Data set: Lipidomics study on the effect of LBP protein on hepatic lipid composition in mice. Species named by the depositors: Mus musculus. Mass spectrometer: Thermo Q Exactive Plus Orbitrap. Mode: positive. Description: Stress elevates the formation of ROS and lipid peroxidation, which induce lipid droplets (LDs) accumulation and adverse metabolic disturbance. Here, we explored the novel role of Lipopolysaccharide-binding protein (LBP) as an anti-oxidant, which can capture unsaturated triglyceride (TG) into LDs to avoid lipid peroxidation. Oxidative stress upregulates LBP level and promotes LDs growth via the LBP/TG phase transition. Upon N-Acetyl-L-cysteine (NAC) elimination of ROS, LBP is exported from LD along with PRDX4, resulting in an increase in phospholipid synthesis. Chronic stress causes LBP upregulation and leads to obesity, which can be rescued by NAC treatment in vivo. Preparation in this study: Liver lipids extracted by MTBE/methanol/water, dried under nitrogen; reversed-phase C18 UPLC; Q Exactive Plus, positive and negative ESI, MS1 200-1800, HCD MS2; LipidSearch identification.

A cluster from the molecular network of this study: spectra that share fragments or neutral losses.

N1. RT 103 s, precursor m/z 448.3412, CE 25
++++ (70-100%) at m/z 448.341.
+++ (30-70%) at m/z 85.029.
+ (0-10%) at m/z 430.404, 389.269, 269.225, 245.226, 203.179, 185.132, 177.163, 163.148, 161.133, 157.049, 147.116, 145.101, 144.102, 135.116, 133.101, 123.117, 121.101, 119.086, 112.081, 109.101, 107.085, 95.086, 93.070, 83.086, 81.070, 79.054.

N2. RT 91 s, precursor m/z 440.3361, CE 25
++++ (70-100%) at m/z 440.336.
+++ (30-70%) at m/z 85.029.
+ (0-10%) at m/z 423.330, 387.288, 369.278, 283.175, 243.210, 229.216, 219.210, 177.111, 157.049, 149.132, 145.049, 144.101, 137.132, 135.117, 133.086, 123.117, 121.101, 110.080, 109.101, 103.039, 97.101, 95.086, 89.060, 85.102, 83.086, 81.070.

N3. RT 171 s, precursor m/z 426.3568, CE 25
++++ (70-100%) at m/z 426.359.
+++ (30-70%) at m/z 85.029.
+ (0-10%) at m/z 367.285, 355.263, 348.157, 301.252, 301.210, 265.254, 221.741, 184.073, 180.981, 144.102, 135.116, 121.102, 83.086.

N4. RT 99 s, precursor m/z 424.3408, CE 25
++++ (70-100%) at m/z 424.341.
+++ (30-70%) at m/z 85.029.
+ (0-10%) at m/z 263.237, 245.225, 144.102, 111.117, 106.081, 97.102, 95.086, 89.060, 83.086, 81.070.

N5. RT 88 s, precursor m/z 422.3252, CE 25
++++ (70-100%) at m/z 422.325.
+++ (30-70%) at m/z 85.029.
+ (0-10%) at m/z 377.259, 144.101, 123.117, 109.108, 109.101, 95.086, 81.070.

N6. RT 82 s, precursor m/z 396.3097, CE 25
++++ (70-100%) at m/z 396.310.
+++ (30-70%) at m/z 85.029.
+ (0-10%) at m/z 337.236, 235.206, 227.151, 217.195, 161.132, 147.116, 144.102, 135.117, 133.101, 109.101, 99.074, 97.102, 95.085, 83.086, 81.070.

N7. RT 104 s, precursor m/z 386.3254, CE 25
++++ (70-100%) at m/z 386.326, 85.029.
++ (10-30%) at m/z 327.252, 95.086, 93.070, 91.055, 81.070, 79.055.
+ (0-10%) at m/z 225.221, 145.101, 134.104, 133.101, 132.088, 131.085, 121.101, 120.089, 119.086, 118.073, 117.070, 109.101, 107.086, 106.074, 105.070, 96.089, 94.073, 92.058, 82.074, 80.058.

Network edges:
N4 = N6 +C2H4 (28.031)
N5 = N6 +C2H2 (26.016)
N1 = N4 +C2 (24.000)
N3 = N4 +H2 (2.016)
N2 = N4 +O (15.995)
N1 = N7 +C5H2 (62.016)

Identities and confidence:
N6: Fragments are those of a acylcarnitine. Mass fits CAR 16:2, C23H41NO4, as [M+H]+.
N4: The ion is C25H46NO4+. Likely class: Fatty Acyls.
N5: The ion is C25H44NO4+. Likely class: Fatty Acyls.
N1: Level 3: CAR 20:4 | C27H45NO4 | [M+H]+.
N3: The ion is C25H48NO4+. Likely class: Fatty Acyls.
N2: acylcarnitine; CAR 18:2;O; C25H45NO5; [M+H]+.
N7: acylcarnitine; CAR 15:0; C22H43NO4; [M+H]+.
